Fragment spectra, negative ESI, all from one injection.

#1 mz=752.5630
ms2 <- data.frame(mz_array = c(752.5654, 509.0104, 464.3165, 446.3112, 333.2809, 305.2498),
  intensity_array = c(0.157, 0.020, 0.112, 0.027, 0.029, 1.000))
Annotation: Likely formula C43H80NO7P ([M-H]-, ion C43H79NO7P-). Class: Glycerophospholipids. Estimated probability 1.00. RT = 750 s CE 25.
Peak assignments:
  305.2498: C20H33O2-
  464.3165: C23H47NO6P-
  752.5654: precursor

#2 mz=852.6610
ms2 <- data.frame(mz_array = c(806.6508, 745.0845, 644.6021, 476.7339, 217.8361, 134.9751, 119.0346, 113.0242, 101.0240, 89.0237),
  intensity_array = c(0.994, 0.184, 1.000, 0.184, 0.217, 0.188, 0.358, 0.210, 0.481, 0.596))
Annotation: Ion formula C49H90NO10-; adduct and structure open. Class: Sphingolipids. Estimated probability 0.99. RT = 745 s CE 25.
Peak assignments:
  89.0237: C3H5O3-
  101.0240: C4H5O3-
  113.0242: C5H5O3-
  119.0346: C4H7O4-
  644.6021: C42H78NO3-

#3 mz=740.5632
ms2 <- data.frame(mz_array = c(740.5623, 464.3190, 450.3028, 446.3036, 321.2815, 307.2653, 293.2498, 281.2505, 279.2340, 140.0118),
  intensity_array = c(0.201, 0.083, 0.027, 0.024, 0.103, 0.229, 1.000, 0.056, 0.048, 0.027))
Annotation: Likely formula C42H80NO7P ([M-H]-, ion C42H79NO7P-). Estimated probability 0.98. RT = 747 s CE 25.
Peak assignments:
  279.2340: C18H31O2-
  293.2498: C19H33O2-
  307.2653: C20H35O2-
  321.2815: C21H37O2-
  740.5623: precursor

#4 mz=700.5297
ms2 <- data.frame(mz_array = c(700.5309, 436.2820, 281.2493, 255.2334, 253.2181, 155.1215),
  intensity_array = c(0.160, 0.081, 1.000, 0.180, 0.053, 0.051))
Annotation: Likely formula C39H76NO7P ([M-H]-, ion C39H75NO7P-). Class: Glycerophospholipids. Estimated probability 0.99. RT = 761 s CE 25.
Peak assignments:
  253.2181: C16H29O2-
  255.2334: C16H31O2-
  281.2493: C18H33O2-
  700.5309: precursor

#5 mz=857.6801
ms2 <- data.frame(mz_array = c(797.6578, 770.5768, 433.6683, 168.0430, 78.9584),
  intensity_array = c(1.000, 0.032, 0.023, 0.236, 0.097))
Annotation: Lipid: SM 42:2;O2 (C47H93N2O6P, [M+HCOO]-). RT = 740 s CE 25.
Peak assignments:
  78.9584: O3P-
  168.0430: C4H11NO4P-
  797.6578: C46H90N2O6P- (C2H4O2 lost)

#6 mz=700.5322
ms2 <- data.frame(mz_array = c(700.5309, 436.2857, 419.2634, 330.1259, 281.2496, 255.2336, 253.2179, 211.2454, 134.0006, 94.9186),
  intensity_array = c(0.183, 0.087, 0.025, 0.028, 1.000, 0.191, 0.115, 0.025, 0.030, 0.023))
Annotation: Likely formula C39H76NO7P ([M-H]-, ion C39H75NO7P-). Class: Glycerophospholipids. Estimated probability 0.98. RT = 752 s CE 25.
Peak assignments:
  253.2179: C16H29O2-
  255.2336: C16H31O2-
  281.2496: C18H33O2-
  436.2857: C21H43NO6P-
  700.5309: precursor

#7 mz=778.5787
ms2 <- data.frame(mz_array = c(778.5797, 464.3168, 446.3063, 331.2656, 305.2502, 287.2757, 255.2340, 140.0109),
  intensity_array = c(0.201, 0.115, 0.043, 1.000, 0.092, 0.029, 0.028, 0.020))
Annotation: [M-H]- of PE O-40:5, C45H82NO7P. Estimated probability 0.97. RT = 741 s CE 25.
Peak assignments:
  305.2502: C20H33O2-
  331.2656: C22H35O2-
  446.3063: C23H45NO5P-
  464.3168: C23H47NO6P-
  778.5797: precursor

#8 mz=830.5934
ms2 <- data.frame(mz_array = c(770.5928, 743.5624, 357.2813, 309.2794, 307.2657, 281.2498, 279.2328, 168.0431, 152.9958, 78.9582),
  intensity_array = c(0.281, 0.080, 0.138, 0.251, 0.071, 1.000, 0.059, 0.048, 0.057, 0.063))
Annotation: Level 3: PS 39:1 | C45H86NO10P | [M-H]-. RT = 748 s CE 25.
Peak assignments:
  152.9958: C3H6O5P-
  168.0431: C4H11NO4P-
  279.2328: C18H31O2-
  281.2498: C18H33O2-
  307.2657: C20H35O2-
  357.2813: C24H37O2-
  743.5624: C42H80O8P- (C3H5NO2 lost)

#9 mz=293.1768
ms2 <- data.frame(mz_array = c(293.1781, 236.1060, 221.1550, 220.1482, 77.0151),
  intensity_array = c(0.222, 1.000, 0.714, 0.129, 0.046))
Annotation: Likely formula C17H26O4 ([M-H]-, ion C17H25O4-). Estimated probability 0.99. RT = 759 s CE 25.
Peak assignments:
  220.1482: C14H20O2-•
  221.1550: C14H21O2- (C3H4O2 lost)
  236.1060: C13H16O4-•
  293.1781: precursor
Chance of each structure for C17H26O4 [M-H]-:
  CC(C)(C)C1=CC(O)(CCC(=O)O)C=C(C(C)(C)C)C1=O (0.18)
  CCOC(=O)C1=CC(O)(C(C)(C)C)C(=O)C(C(C)(C)C)=C1 (0.04)
  (3,5-ditert-butyl-4-hydroxyphenyl) 3-hydroxypropanoate, CC(C)(C)c1cc(OC(=O)CCO)cc(C(C)(C)C)c1O (0.04)
  not listed (0.74)

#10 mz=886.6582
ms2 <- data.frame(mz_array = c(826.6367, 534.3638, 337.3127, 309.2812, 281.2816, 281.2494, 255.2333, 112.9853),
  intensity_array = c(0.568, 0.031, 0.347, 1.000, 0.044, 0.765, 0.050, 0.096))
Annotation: phosphatidylcholine; PC 40:2; C48H92NO8P; [M+HCOO]-. RT = 759 s CE 25.
Peak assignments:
  255.2333: C16H31O2-
  281.2494: C18H33O2-
  309.2812: C20H37O2-
  337.3127: C22H41O2-
  826.6367: C47H89NO8P- (C2H4O2 lost)

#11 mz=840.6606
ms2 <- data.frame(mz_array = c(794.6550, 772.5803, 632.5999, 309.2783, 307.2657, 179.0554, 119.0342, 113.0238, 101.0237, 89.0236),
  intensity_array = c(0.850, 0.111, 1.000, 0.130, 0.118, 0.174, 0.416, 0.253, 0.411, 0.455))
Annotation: Ion formula C48H90NO10-; adduct and structure open. Estimated probability 1.00. RT = 750 s CE 25.
Peak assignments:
  113.0238: C5H5O3-
  307.2657: C20H35O2-
  632.5999: C41H78NO3-
  794.6550: C47H88NO8- (CH2O2 lost)

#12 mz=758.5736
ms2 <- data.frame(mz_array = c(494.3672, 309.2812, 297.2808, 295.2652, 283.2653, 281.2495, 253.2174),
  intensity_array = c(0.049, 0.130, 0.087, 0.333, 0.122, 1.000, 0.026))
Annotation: [M-H]- of PE 37:1, C42H82NO8P (rule-based lipid annotation). RT = 752 s CE 25.
Peak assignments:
  281.2495: C18H33O2-
  283.2653: C18H35O2-
  295.2652: C19H35O2-
  297.2808: C19H37O2-
  309.2812: C20H37O2-

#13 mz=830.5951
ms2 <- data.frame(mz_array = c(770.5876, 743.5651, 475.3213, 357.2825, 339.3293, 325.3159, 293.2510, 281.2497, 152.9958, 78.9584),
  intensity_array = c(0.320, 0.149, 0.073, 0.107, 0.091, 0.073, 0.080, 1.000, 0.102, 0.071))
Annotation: Ion formula C45H85NO10P-; adduct and structure open. Class: Glycerophospholipids. Estimated probability 0.98. RT = 741 s CE 25.
Peak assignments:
  78.9584: O3P-
  152.9958: C3H6O5P-
  281.2497: C18H33O2-
  475.3213: C25H48O6P-
  770.5876: C44H83O8P-•

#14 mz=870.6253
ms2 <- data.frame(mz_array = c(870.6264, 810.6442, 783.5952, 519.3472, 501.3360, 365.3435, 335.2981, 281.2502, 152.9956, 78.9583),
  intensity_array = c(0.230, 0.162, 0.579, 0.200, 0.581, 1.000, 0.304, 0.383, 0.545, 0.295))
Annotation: Level 3: PS 18:1_24:1 | C48H90NO10P | [M-H]-. RT = 762 s CE 25.
Peak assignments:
  78.9583: O3P-
  152.9956: C3H6O5P-
  281.2502: C18H33O2-
  365.3435: C24H45O2-
  501.3360: C27H50O6P-
  519.3472: C27H52O7P-
  870.6264: precursor

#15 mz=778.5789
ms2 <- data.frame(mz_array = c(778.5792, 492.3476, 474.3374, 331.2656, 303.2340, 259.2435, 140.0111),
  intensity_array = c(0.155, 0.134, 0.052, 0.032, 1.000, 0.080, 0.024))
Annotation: Likely formula C45H82NO7P ([M-H]-, ion C45H81NO7P-). Class: Glycerophospholipids. Estimated probability 0.99. RT = 755 s CE 25.
Peak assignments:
  259.2435: C19H31-
  303.2340: C20H31O2-
  474.3374: C25H49NO5P-
  492.3476: C25H51NO6P-
  778.5792: precursor

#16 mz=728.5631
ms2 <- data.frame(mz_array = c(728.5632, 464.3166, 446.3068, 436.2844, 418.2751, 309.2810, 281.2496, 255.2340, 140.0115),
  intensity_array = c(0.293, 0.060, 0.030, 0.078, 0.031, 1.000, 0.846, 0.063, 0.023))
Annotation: Ion formula C41H79NO7P-; adduct and structure open. Class: Glycerophospholipids. Estimated probability 1.00. RT = 752 s CE 25.
Peak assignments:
  255.2340: C16H31O2-
  281.2496: C18H33O2-
  309.2810: C20H37O2-
  436.2844: C21H43NO6P-
  464.3166: C23H47NO6P-
  728.5632: precursor

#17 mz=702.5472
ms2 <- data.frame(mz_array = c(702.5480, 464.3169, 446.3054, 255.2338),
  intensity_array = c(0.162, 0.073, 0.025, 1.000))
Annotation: Ion formula C39H77NO7P-; adduct and structure open. Class: Glycerophospholipids. Estimated probability 0.99. RT = 748 s CE 25.
Peak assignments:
  255.2338: C16H31O2-
  464.3169: C23H47NO6P-
  702.5480: precursor

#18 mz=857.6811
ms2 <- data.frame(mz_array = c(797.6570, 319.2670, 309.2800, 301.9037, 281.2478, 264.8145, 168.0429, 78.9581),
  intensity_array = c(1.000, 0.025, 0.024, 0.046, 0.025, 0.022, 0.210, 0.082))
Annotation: [M+HCOO]- of SM 42:2;O2, C47H93N2O6P (rule-based lipid annotation). RT = 749 s CE 25.
Peak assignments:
  168.0429: C4H11NO4P-
  797.6570: C46H90N2O6P- (C2H4O2 lost)

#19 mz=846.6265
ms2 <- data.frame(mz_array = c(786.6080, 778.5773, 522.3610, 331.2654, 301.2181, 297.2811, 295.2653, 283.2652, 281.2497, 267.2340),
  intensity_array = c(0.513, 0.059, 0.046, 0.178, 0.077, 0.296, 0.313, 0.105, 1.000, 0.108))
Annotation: PC 37:1, C45H88NO8P, [M+HCOO]-; phosphatidylcholine by its class-specific fragments. RT = 741 s CE 25.
Peak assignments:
  267.2340: C17H31O2-
  281.2497: C18H33O2-
  283.2652: C18H35O2-
  295.2653: C19H35O2-
  297.2811: C19H37O2-
  301.2181: C20H29O2-
  331.2654: C22H35O2-
  778.5773: C45H81NO7P- (CH8O3 lost)

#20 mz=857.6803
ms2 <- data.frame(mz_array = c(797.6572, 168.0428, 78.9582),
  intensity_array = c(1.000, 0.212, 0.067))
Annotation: sphingomyelin; SM 42:2;O2; C47H93N2O6P; [M+HCOO]-. RT = 756 s CE 25.
Peak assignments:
  168.0428: C4H11NO4P-
  797.6572: C46H90N2O6P- (C2H4O2 lost)

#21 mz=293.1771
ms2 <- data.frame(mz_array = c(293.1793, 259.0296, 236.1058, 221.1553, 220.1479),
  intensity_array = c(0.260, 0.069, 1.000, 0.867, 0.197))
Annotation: Likely formula C17H26O4 ([M-H]-, ion C17H25O4-). Estimated probability 0.99. RT = 747 s CE 25.
Peak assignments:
  220.1479: C14H20O2-•
  221.1553: C14H21O2- (C3H4O2 lost)
  236.1058: C13H16O4-•
  293.1793: precursor
Chance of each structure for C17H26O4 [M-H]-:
  CC(C)(C)C1=CC(O)(CCC(=O)O)C=C(C(C)(C)C)C1=O (0.18)
  CCOC(=O)C1=CC(O)(C(C)(C)C)C(=O)C(C(C)(C)C)=C1 (0.04)
  (3,5-ditert-butyl-4-hydroxyphenyl) 3-hydroxypropanoate, CC(C)(C)c1cc(OC(=O)CCO)cc(C(C)(C)C)c1O (0.04)
  not listed (0.74)

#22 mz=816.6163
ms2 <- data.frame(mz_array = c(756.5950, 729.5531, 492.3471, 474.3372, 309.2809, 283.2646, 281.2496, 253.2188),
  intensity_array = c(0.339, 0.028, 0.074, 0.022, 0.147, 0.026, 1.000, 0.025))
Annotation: Likely formula C44H86NO7P ([M+HCOO]-, ion C45H87NO9P-). Class: Glycerophospholipids. Estimated probability 0.98. RT = 750 s CE 25.
Peak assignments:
  281.2496: C18H33O2-
  309.2809: C20H37O2-
  492.3471: C25H51NO6P-
  756.5950: C43H83NO7P- (C2H4O2 lost)

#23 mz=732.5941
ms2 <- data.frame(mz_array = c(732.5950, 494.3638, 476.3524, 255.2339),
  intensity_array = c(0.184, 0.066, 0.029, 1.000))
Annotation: Ion formula C41H83NO7P-; adduct and structure open. Estimated probability 1.00. RT = 744 s CE 25.
Peak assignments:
  255.2339: C16H31O2-
  494.3638: C25H53NO6P-
  732.5950: precursor

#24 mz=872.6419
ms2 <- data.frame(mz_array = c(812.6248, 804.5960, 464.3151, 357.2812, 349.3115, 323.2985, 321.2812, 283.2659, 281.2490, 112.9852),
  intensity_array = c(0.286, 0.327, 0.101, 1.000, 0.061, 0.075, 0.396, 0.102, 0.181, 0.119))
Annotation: Level 3: PC 39:2 | C47H90NO8P | [M+HCOO]-. RT = 746 s CE 25.
Peak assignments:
  281.2490: C18H33O2-
  283.2659: C18H35O2-
  321.2812: C21H37O2-
  349.3115: C23H41O2-
  357.2812: C24H37O2-
  464.3151: C23H47NO6P-
  804.5960: C47H83NO7P- (CH8O3 lost)

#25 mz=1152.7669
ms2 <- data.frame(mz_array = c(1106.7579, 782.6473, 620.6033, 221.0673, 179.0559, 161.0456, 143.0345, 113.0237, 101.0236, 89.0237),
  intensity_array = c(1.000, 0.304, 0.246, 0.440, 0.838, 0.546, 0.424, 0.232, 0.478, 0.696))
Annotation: Ion formula C59H110NO20-; adduct and structure open. Class: Sphingolipids. This ion alone may not settle the call. Estimated probability 0.95. RT = 742 s CE 25.
Peak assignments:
  89.0237: C3H5O3-
  143.0345: C6H7O4-
  161.0456: C6H9O5-
  179.0559: C6H11O6-
  221.0673: C8H13O7-
  1106.7579: C58H108NO18- (CH2O2 lost)

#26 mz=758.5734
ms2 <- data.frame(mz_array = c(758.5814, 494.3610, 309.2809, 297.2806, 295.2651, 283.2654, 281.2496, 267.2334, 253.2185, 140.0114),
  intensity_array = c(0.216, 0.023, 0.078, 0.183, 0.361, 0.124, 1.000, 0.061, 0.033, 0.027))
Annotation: Level 3: PE 37:1 | C42H82NO8P | [M-H]-. RT = 759 s CE 25.
Peak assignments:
  267.2334: C17H31O2-
  281.2496: C18H33O2-
  283.2654: C18H35O2-
  295.2651: C19H35O2-
  297.2806: C19H37O2-
  309.2809: C20H37O2-
  758.5814: precursor

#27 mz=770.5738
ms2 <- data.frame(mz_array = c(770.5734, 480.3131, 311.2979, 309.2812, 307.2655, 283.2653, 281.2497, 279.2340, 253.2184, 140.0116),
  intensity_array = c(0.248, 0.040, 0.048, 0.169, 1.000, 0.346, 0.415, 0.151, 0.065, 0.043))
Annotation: Lipid: PE 38:2 (C43H82NO8P, [M-H]-). RT = 739 s CE 25.
Peak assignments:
  140.0116: C2H7NO4P-
  253.2184: C16H29O2-
  279.2340: C18H31O2-
  281.2497: C18H33O2-
  283.2653: C18H35O2-
  307.2655: C20H35O2-
  309.2812: C20H37O2-
  770.5734: precursor

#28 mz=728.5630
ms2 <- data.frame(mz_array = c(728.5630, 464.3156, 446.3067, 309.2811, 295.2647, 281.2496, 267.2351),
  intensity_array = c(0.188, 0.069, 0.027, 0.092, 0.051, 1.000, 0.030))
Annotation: Ion formula C41H79NO7P-; adduct and structure open. Class: Glycerophospholipids. Estimated probability 1.00. RT = 745 s CE 25.
Peak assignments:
  281.2496: C18H33O2-
  295.2647: C19H35O2-
  309.2811: C20H37O2-
  464.3156: C23H47NO6P-
  728.5630: precursor

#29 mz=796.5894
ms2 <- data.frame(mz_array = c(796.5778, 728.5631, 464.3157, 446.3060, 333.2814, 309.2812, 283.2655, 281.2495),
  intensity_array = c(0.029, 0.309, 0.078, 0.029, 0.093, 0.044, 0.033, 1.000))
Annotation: Likely formula C45H84NO8P ([M-H]-, ion C45H83NO8P-). Class: Glycerophospholipids. Estimated probability 0.97. RT = 759 s CE 25.
Peak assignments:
  281.2495: C18H33O2-
  309.2812: C20H37O2-
  333.2814: C22H37O2-
  464.3157: C23H47NO6P-
  728.5631: C41H79NO7P- (C4H4O lost)

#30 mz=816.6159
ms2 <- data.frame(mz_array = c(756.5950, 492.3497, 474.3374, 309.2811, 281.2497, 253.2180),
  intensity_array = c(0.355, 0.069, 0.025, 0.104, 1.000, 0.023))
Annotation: Likely formula C44H86NO7P ([M+HCOO]-, ion C45H87NO9P-). Class: Glycerophospholipids. Estimated probability 0.98. RT = 743 s CE 25.
Peak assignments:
  281.2497: C18H33O2-
  309.2811: C20H37O2-
  756.5950: C43H83NO7P- (C2H4O2 lost)

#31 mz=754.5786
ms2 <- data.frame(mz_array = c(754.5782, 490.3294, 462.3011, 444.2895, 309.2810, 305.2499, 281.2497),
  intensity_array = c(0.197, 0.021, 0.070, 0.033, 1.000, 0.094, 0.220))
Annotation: Ion formula C43H81NO7P-; adduct and structure open. Class: Glycerophospholipids. Estimated probability 0.99. RT = 751 s CE 25.
Peak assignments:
  281.2497: C18H33O2-
  305.2499: C20H33O2-
  309.2810: C20H37O2-
  462.3011: C23H45NO6P-
  754.5782: precursor

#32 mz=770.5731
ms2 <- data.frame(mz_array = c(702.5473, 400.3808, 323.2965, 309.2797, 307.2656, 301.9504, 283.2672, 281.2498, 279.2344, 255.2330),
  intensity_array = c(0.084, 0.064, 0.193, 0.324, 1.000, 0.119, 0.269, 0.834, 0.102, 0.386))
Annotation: Likely formula C43H82NO8P ([M-H]-, ion C43H81NO8P-). Class: Glycerophospholipids. Estimated probability 0.97. RT = 760 s CE 25.
Peak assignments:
  255.2330: C16H31O2-
  279.2344: C18H31O2-
  281.2498: C18H33O2-
  307.2656: C20H35O2-
  323.2965: C21H39O2-
  400.3808: C24H50NO3-
  702.5473: C39H77NO7P- (C4H4O lost)

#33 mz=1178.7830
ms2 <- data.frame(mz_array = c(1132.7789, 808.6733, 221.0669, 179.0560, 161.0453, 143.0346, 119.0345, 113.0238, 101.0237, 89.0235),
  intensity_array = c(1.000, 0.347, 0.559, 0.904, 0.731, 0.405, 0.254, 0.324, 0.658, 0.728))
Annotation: Ion formula C61H112NO20-; adduct and structure open. Class: Sphingolipids. Estimated probability 0.98. RT = 751 s CE 25.
Peak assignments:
  113.0238: C5H5O3-
  119.0345: C4H7O4-
  143.0346: C6H7O4-
  161.0453: C6H9O5-
  179.0560: C6H11O6-
  221.0669: C8H13O7-
  1132.7789: C60H110NO18- (CH2O2 lost)

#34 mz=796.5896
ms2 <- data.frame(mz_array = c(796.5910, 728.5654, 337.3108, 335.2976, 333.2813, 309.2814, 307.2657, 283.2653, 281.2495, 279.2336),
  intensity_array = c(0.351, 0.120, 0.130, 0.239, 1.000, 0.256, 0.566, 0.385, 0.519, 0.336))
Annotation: Likely formula C45H84NO8P ([M-H]-, ion C45H83NO8P-). Class: Glycerophospholipids. Estimated probability 0.98. RT = 745 s CE 25.
Peak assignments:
  279.2336: C18H31O2-
  281.2495: C18H33O2-
  283.2653: C18H35O2-
  307.2657: C20H35O2-
  309.2814: C20H37O2-
  333.2813: C22H37O2-
  796.5910: precursor

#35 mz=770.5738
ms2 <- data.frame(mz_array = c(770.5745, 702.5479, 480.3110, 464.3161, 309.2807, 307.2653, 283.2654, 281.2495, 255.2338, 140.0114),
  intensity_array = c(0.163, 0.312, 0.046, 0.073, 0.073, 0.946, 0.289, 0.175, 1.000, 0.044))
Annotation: Head-group and chain ions give phosphatidylethanolamine: PE 18:0_20:2, C43H82NO8P, [M-H]-. RT = 752 s CE 25.
Peak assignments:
  140.0114: C2H7NO4P-
  255.2338: C16H31O2-
  281.2495: C18H33O2-
  283.2654: C18H35O2-
  307.2653: C20H35O2-
  309.2807: C20H37O2-
  464.3161: C23H47NO6P-
  480.3110: C23H47NO7P-
  702.5479: C39H77NO7P- (C4H4O lost)
  770.5745: precursor

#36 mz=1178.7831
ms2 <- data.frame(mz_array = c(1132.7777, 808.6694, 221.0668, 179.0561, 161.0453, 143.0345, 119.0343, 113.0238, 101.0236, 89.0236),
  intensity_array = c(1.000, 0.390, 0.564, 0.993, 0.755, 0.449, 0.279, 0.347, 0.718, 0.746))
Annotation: Ion formula C61H112NO20-; adduct and structure open. Class: Sphingolipids. Estimated probability 0.98. RT = 757 s CE 25.
Peak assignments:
  119.0343: C4H7O4-
  143.0345: C6H7O4-
  161.0453: C6H9O5-
  179.0561: C6H11O6-
  221.0668: C8H13O7-
  808.6694: C48H90NO8-
  1132.7777: C60H110NO18- (CH2O2 lost)

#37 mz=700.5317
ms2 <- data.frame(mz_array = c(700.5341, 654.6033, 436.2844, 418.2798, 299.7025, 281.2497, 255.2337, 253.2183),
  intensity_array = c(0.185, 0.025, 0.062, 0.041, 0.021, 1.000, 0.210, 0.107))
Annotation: Likely formula C39H76NO7P ([M-H]-, ion C39H75NO7P-). Class: Glycerophospholipids. Estimated probability 0.99. RT = 741 s CE 25.
Peak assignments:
  253.2183: C16H29O2-
  255.2337: C16H31O2-
  281.2497: C18H33O2-
  436.2844: C21H43NO6P-
  700.5341: precursor

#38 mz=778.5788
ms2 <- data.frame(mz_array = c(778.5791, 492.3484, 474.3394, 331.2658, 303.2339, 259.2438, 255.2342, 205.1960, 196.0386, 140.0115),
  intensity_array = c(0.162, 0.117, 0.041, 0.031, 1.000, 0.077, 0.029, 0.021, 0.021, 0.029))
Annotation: Ion formula C45H81NO7P-; adduct and structure open. Class: Glycerophospholipids. Estimated probability 1.00. RT = 762 s CE 25.
Peak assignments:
  259.2438: C19H31-
  303.2339: C20H31O2-
  492.3484: C25H51NO6P-
  778.5791: precursor

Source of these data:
Organism: Homo sapiens
MS platform: ABI Sciex 6600 TripleTOF
Preparation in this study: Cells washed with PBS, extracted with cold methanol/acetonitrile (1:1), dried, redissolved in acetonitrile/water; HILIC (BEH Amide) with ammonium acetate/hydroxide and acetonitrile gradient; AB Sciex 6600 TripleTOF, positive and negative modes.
Genotype: wild type
Strain: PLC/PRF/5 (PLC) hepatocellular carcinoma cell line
Material: Cultured cells
This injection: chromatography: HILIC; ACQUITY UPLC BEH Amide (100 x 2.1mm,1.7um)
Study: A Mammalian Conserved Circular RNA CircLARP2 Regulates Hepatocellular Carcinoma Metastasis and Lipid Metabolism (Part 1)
